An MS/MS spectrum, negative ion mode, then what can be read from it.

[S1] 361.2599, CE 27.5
strong (>30%): 59.014 [C2H3O2-]
medium (5-30%): 136.988 66.924 70.937
-> Ion formula C19H37O6-; adduct and structure open.

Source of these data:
Species named by the depositors: Phyllostachys edulis
MS platform: Q Exactive
Project: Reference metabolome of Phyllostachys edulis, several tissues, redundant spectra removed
